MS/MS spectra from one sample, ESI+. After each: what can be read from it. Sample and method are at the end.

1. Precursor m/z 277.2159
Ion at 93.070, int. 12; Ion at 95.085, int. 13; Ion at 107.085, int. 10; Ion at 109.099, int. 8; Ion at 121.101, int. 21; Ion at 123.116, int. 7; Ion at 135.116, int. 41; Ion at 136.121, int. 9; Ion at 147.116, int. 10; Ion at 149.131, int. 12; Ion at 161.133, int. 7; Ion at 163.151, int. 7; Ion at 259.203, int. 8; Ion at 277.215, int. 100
Fragment formulas: 135.116 C10H15+, 121.101 C9H13+, 95.085 C7H11+. Composition C18H29O2+; not identified further. Confidence 1.00. tR 6.8 min.

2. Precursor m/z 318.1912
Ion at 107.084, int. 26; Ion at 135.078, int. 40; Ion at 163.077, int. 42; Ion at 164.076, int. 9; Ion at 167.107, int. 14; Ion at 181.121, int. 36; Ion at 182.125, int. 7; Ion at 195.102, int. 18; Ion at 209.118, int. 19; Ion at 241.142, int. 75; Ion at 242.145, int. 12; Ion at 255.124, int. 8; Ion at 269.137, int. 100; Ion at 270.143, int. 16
Main product ions: 269.137 C14H21O5+, 241.142 C13H21O4+, 181.121 C11H17O2+. C15H28NO6+; most likely C15H24O6 as [M+NH4]+. No structure assigned. Confidence 0.94. tR 5.8 min.

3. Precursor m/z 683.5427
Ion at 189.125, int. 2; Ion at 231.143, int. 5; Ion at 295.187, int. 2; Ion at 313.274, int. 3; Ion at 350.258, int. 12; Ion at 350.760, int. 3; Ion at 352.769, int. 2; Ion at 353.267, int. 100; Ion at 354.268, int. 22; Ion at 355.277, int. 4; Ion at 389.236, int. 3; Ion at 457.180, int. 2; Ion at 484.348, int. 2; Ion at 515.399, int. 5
Composition C38H76NaO8+; not identified further. Confidence 0.99. tR 9.4 min.

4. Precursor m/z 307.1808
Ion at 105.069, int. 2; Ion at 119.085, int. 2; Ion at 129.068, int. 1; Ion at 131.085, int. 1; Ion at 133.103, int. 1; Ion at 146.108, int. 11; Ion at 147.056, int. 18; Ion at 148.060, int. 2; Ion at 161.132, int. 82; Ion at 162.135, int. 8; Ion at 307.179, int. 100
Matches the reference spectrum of Fenazaquin. Formula C20H22N2O, ion [M+H]+, structure C(COc1ncnc2ccccc12)c1ccc(C(C)(C)C)cc1. Stereochemistry is not determined. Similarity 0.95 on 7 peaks. tR 8.3 min.

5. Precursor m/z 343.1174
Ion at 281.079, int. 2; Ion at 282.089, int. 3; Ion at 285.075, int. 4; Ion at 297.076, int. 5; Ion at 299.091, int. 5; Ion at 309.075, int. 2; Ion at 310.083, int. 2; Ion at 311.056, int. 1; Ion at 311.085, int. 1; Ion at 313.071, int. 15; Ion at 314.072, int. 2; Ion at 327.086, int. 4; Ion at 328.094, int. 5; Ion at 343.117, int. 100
Assigned ions: 327.086 C18H15O6+, 313.071 C17H13O6+, 299.091 C17H15O5+, 297.076 C17H13O5+. Formula C19H18O6, ion [M+H]+. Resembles Scutellarein tetramethyl ether (COc1ccc(-c2cc(=O)c3c(OC)c(OC)c(OC)cc3o2)cc1) but not peak for peak; possibly an isomer. Could also be 7,3',4',5'-tetramethoxyflavone (COc1ccc2c(=O)cc(-c3cc(OC)c(OC)c(OC)c3)oc2c1). (Phenylpropanoids and polyketides > Flavonoids). tR 5.3 min.

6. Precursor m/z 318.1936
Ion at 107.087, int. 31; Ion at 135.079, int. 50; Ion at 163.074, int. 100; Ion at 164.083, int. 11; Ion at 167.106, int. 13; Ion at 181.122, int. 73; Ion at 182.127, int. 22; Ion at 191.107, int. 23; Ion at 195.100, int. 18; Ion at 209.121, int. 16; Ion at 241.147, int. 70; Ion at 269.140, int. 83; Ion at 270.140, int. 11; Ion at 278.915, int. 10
Fragment formulas: 269.140 C14H21O5+, 163.074 C10H11O2+. C15H28NO6+; most likely C15H24O6 as [M+NH4]+. No structure assigned. Confidence 0.92. tR 5.8 min.

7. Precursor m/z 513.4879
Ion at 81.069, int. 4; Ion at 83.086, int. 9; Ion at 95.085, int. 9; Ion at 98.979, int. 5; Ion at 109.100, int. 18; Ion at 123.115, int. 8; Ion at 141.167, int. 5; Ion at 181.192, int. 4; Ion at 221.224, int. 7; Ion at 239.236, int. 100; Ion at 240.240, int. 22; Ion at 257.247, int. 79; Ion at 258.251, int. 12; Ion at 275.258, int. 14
Fragment formulas: 275.258 C16H35O3+, 257.247 C16H33O2+, 239.236 C16H31O+, 109.100 C8H13+, 95.085 C7H11+, 83.086 C6H11+. Composition C32H65O4+; not identified further. Confidence 1.00. tR 10.1 min.

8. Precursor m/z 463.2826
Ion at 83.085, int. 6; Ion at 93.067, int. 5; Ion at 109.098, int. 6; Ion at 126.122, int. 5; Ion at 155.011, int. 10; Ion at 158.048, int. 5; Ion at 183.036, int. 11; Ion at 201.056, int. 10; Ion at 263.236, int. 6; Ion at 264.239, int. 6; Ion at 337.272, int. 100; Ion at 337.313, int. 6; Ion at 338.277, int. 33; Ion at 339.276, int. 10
Assigned ions: 337.272 C21H37O3+, 155.011 C3H8O5P+. C23H44O7P+; most likely C23H43O7P as [M+H]+. No structure assigned. Class: Glycerophospholipids. Confidence 0.93. tR 8.0 min.
Candidates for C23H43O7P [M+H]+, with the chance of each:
- CCCCCC=CCC=CCCCCCCCC(=O)OCC(O)COP(=O)(O)OCC (0.50)
- CCCCCC=CCC=CCCCCCCCC(=O)OCC(O)COP(=O)(OC)OC (in silico) (0.04)
- CCCCCC=CCC=CCCCCCCCC(=O)OC(CO)COP(=O)(O)OCC (in silico) (0.03)
- not listed (0.43)

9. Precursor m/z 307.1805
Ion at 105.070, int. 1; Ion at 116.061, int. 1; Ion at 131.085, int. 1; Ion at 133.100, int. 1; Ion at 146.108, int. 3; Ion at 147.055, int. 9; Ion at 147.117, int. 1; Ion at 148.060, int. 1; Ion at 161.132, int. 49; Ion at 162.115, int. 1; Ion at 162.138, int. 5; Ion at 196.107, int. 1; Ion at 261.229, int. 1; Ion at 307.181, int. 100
[M+H]+, C20H22N2O, C(COc1ncnc2ccccc12)c1ccc(C(C)(C)C)cc1, Fenazaquin [level 2]. Class: Organoheterocyclic compounds > Diazanaphthalenes. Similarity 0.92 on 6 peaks. tR 8.2 min.

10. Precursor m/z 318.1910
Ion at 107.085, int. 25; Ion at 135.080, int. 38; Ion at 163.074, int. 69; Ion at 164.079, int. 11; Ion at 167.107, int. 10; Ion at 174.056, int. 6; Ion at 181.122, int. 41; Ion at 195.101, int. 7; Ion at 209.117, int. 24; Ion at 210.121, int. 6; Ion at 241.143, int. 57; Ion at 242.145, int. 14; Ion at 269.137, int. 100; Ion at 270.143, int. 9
Fragment formulas: 269.137 C14H21O5+, 241.143 C13H21O4+, 181.122 C11H17O2+, 163.074 C10H11O2+. C15H28NO6+; most likely C15H24O6 as [M+NH4]+. No structure assigned. Confidence 0.95. tR 5.7 min.

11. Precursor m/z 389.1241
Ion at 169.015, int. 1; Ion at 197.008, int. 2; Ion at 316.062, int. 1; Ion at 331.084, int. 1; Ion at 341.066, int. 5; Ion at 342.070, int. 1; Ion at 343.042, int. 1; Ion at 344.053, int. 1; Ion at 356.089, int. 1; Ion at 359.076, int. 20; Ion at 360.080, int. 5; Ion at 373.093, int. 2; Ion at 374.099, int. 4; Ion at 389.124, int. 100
Fragments: 373.093 C19H17O8+, 359.076 C18H15O8+, 341.066 C18H13O7+, 197.008 C8H5O6+. [M+H]+ of 5-Demethylnobiletin (C20H20O8); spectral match. COc1ccc(-c2cc(=O)c3c(O)c(OC)c(OC)c(OC)c3o2)cc1OC Stereochemistry is not determined. (Flavonoids). tR 6.0 min.

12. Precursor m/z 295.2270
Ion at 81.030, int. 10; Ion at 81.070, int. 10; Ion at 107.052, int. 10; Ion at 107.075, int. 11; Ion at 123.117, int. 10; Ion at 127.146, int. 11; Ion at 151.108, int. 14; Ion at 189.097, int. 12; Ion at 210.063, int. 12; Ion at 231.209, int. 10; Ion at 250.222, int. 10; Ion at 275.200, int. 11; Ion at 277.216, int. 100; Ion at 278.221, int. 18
Fragment formulas: 277.216 C18H29O2+, 231.209 C17H27+, 123.117 C9H15+. Composition C18H31O3+; not identified further. Confidence 1.00. tR 7.7 min.

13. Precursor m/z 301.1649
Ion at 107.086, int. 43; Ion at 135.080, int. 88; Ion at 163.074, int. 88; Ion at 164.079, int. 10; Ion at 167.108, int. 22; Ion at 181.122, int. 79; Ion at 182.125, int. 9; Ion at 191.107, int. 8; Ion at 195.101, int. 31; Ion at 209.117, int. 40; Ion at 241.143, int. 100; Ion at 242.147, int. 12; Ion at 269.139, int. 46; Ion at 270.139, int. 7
Main product ions: 241.143 C13H21O4+, 181.122 C11H17O2+, 163.074 C10H11O2+, 135.080 C9H11O+. C15H25O6+; most likely C15H24O6 as [M+H]+. No structure assigned. Confidence 0.97. tR 5.7 min.

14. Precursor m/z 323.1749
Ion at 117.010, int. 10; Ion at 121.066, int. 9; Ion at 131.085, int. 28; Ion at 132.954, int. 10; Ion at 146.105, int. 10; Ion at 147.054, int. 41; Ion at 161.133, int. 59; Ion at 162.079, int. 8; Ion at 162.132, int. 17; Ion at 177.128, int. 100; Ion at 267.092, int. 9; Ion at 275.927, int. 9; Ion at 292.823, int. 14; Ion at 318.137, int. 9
Assigned ions: 177.128 C12H17O+, 161.133 C12H17+, 147.054 C8H7N2O+, 131.085 C10H11+. C20H23N2O2+; most likely C20H22N2O2 as [M+H]+. No structure assigned. Class: Diazanaphthalenes. Confidence 0.97. tR 6.7 min.
Candidates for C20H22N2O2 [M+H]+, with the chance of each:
- 4-[2-(4-butoxyphenyl)ethoxy]quinazoline, CCCCOc1ccc(CCOc2ncnc3ccccc23)cc1 (0.15)
- CC(C)(C)c1ccc(CCOc2ncnc3ccccc23)c(O)c1 (in silico) (0.09)
- CC(C)(CO)c1ccc(CCOc2ncnc3ccccc23)cc1 (in silico) (0.07)
- not listed (0.69)

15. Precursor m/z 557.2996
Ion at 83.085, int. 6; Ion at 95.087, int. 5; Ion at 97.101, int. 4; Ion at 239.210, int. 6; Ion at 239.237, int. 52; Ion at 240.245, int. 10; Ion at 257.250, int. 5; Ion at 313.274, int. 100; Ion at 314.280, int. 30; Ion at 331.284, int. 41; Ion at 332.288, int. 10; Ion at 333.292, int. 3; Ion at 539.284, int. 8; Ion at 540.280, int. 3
Peaks explained: 331.284 C19H39O4+, 313.274 C19H37O3+, 239.237 C16H31O+. C25H49O11S+; most likely C25H48O11S as [M+H]+. No structure assigned. Class: Glycerolipids. Confidence 0.97. tR 7.1 min.

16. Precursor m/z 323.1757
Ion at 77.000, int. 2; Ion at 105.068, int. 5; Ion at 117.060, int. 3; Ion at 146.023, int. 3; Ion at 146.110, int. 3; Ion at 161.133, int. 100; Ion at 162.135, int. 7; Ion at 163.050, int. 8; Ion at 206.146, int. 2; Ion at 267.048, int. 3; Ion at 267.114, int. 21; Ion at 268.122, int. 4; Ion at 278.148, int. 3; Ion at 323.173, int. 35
Fragments: 267.114 C16H15N2O2+, 163.050 C8H7N2O2+, 161.133 C12H17+. C20H23N2O2+; most likely C20H22N2O2 as [M+H]+. No structure assigned. Confidence 0.94. tR 6.7 min.
Candidates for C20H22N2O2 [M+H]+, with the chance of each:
- 4-[2-(4-tert-butylphenyl)ethoxy]-1H-quinazolin-2-one, CC(C)(C)c1ccc(CCOc2nc(=O)[nH]c3ccccc23)cc1 (0.10)
- CC(C)(C)c1ccc(CCOc2ncnc3cc(O)ccc23)cc1 (in silico) (0.05)
- CC(C)(C)c1ccc(CCn2c(=O)[nH]c3ccccc3c2=O)cc1 (in silico) (0.03)
- not listed (0.82)

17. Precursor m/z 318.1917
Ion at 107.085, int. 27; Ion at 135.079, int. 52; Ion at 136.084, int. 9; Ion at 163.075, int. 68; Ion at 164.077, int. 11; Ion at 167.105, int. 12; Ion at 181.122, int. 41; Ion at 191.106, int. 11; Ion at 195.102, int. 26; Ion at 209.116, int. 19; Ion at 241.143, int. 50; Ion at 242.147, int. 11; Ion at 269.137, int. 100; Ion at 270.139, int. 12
Fragment formulas: 269.137 C14H21O5+, 163.075 C10H11O2+, 135.079 C9H11O+. C15H28NO6+; most likely C15H24O6 as [M+NH4]+. No structure assigned. Confidence 0.95. tR 5.7 min.

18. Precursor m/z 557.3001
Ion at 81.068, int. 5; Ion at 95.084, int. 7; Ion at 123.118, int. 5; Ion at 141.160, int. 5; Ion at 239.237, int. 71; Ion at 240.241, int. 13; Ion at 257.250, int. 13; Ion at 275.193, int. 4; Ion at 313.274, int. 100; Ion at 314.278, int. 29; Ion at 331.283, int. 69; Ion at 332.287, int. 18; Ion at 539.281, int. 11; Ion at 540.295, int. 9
Assigned ions: 331.283 C19H39O4+, 313.274 C19H37O3+, 239.237 C16H31O+, 95.084 C7H11+. C25H49O11S+; most likely C25H48O11S as [M+H]+. No structure assigned. Confidence 0.96. tR 7.1 min.

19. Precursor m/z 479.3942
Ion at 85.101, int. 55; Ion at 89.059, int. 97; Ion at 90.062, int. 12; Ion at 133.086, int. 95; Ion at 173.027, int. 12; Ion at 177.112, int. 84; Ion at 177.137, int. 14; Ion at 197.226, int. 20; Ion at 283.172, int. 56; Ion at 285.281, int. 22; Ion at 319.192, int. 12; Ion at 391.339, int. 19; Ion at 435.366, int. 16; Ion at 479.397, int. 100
Peaks explained: 435.366 C24H51O6+, 391.339 C22H47O5+, 283.172 C12H27O7+, 197.226 C14H29+, 85.101 C6H13+. C26H55O7+; most likely C26H54O7 as [M+H]+. No structure assigned. Class: Organooxygen compounds. Confidence 0.95. tR 9.6 min.
Candidates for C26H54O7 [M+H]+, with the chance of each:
- 3,6,9,12,15,18-Hexaoxadotriacontan-1-ol, CCCCCCCCCCCCCCOCCOCCOCCOCCOCCOCCO (0.47)
- not listed (0.53)

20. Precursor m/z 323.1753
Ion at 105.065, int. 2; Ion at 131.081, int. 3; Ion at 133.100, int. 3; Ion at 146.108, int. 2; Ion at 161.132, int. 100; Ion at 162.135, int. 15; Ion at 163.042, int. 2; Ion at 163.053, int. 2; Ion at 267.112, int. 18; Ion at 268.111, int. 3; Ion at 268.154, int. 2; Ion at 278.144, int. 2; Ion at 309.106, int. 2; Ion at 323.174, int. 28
Peaks explained: 267.112 C16H15N2O2+, 161.132 C12H17+. C20H23N2O2+; most likely C20H22N2O2 as [M+H]+. No structure assigned. Confidence 0.95. tR 6.7 min.
Candidates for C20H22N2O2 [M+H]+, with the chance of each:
- 4-[2-(4-tert-butylphenyl)ethoxy]-1H-quinazolin-2-one, CC(C)(C)c1ccc(CCOc2nc(=O)[nH]c3ccccc23)cc1 (0.10)
- CC(C)(C)c1ccc(CCOc2ncnc3cc(O)ccc23)cc1 (in silico) (0.05)
- CC(C)(C)c1ccc(CCn2c(=O)[nH]c3ccccc3c2=O)cc1 (in silico) (0.03)
- not listed (0.82)

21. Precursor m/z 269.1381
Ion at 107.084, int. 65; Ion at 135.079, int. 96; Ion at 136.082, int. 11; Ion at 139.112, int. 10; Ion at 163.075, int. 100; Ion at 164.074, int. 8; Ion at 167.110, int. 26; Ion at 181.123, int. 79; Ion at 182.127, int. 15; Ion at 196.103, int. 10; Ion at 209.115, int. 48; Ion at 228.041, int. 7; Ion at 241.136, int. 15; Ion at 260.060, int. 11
Main product ions: 181.123 C11H17O2+, 163.075 C10H11O2+, 135.079 C9H11O+, 107.084 C8H11+. Composition C14H21O5+; not identified further. Confidence 1.00. tR 5.7 min.

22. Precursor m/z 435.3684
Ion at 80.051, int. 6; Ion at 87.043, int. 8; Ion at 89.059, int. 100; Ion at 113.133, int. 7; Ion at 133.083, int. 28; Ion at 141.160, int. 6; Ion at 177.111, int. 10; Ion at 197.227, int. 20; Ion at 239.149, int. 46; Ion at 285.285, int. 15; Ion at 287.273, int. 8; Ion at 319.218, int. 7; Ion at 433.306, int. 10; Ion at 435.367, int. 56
C24H51O6+; most likely C24H50O6 as [M+H]+. No structure assigned. Class: Organooxygen compounds. Confidence 0.97. tR 9.6 min.
Candidates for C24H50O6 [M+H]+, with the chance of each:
- CCCCCCCCCCCCCCOCCOCCOCCOCCOCCO (0.44)
- CCCCCCCCOCCOCCOCCOCCOCCOCCCCCC (0.16)
- CCCCCCCOCCOCCOCCOCCOCCOCCCCCCC (0.07)
- CCCCCCCCCCOCCOCCOCCOCCOCCOCCCC (0.03)
- not listed (0.30)

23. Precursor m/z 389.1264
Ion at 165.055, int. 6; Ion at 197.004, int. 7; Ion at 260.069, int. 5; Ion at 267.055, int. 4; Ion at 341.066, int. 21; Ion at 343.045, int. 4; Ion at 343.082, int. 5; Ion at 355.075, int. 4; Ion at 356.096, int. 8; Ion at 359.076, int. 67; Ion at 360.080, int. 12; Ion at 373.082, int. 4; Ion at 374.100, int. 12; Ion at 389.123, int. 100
Tentative: 5-Demethylnobiletin (C20H20O8, [M+H]+), O(C)c1c(OC)c(OC)c2oc(-c3ccc(OC)c(OC)c3)cc(=O)c2c1O, or a close isomer. Belongs to Phenylpropanoids and polyketides > Flavonoids. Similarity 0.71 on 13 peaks. tR 6.0 min.

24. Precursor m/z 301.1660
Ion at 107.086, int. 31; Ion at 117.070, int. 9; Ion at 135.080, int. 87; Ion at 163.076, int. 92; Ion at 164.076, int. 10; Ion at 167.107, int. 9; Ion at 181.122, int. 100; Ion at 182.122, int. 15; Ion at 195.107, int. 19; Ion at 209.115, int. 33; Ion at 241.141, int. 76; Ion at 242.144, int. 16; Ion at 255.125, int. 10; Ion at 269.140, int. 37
Peaks explained: 269.140 C14H21O5+, 241.141 C13H21O4+, 181.122 C11H17O2+, 163.076 C10H11O2+, 135.080 C9H11O+, 107.086 C8H11+. C15H25O6+; most likely C15H24O6 as [M+H]+. No structure assigned. Confidence 0.96. tR 5.7 min.

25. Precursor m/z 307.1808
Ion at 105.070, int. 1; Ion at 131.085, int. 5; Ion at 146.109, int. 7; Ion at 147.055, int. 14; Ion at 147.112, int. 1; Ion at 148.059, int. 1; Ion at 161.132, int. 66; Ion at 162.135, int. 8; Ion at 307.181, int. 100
Fragment formulas: 161.132 C12H17+, 147.055 C8H7N2O+, 131.085 C10H11+, 105.070 C8H9+. C20H22N2O, seen as [M+H]+. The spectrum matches Fenazaquin, CC(C)(C)c1ccc(CCOc2ncnc3ccccc23)cc1 (MSI level 2). A positional isomer or stereoisomer could give the same spectrum. Compound class: Organoheterocyclic compounds > Diazanaphthalenes. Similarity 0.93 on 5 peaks. tR 8.3 min.

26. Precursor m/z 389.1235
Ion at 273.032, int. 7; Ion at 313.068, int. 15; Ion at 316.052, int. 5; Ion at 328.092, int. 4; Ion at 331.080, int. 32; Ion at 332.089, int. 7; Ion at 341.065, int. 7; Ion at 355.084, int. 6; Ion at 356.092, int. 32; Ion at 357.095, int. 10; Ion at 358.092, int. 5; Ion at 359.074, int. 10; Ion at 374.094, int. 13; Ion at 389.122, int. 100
Fragment formulas: 359.074 C18H15O8+, 341.065 C18H13O7+, 331.080 C17H15O7+, 313.068 C17H13O6+. [M+H]+ of C20H20O8: Artemetin, COc1ccc(-c2oc3cc(OC)c(OC)c(O)c3c(=O)c2OC)cc1OC, or an isomer much like it. Class: Flavonoids. Confidence 0.93. tR 5.3 min.
Candidates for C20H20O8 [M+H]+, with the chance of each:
- Artemetin, COc1ccc(-c2oc3cc(OC)c(OC)c(O)c3c(=O)c2OC)cc1OC (0.21)
- not listed (0.79)

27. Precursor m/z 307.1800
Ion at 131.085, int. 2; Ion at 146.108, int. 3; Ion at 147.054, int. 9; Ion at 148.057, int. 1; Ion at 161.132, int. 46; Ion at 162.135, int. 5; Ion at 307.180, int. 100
Assigned ions: 161.132 C12H17+, 147.054 C8H7N2O+, 131.085 C10H11+. Composition C20H23N2O+; not identified further. Class: Diazanaphthalenes. Confidence 1.00. tR 8.2 min.

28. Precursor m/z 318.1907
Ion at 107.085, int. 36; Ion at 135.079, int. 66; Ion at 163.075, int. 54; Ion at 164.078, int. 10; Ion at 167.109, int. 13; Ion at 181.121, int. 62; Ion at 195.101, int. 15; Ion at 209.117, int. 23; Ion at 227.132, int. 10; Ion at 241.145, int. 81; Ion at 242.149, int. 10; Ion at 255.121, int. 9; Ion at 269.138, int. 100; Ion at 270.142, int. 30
Peaks explained: 269.138 C14H21O5+, 181.121 C11H17O2+, 135.079 C9H11O+. C15H28NO6+; most likely C15H24O6 as [M+NH4]+. No structure assigned. Confidence 0.95. tR 5.8 min.

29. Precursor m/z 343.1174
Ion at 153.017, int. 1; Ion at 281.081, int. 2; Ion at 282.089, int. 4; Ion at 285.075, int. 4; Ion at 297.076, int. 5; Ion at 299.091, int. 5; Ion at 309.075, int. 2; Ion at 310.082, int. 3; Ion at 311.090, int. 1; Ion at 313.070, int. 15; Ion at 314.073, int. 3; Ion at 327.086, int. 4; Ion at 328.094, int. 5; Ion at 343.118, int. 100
Assigned ions: 327.086 C18H15O6+, 313.070 C17H13O6+, 309.075 C18H13O5+, 299.091 C17H15O5+, 297.076 C17H13O5+, 285.075 C16H13O5+. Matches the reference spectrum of Scutellarein tetramethyl ether. Formula C19H18O6, ion [M+H]+, structure COc1ccc(-c2cc(=O)c3c(OC)c(OC)c(OC)cc3o2)cc1. Class: Phenylpropanoids and polyketides / Flavonoids. tR 5.3 min.

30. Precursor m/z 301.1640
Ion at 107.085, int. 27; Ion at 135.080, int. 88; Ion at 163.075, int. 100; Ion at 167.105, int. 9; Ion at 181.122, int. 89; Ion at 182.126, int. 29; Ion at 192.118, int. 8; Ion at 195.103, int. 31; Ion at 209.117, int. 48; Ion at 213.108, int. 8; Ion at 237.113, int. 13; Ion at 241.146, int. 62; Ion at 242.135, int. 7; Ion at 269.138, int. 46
Fragment formulas: 181.122 C11H17O2+, 163.075 C10H11O2+. C15H25O6+; most likely C15H24O6 as [M+H]+. No structure assigned. Confidence 0.95. tR 5.7 min.

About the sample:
Study organism: Citrus sinensis
Instrument: maXis 4G
Sample: material: leaf; extract: ethanol
Dataset: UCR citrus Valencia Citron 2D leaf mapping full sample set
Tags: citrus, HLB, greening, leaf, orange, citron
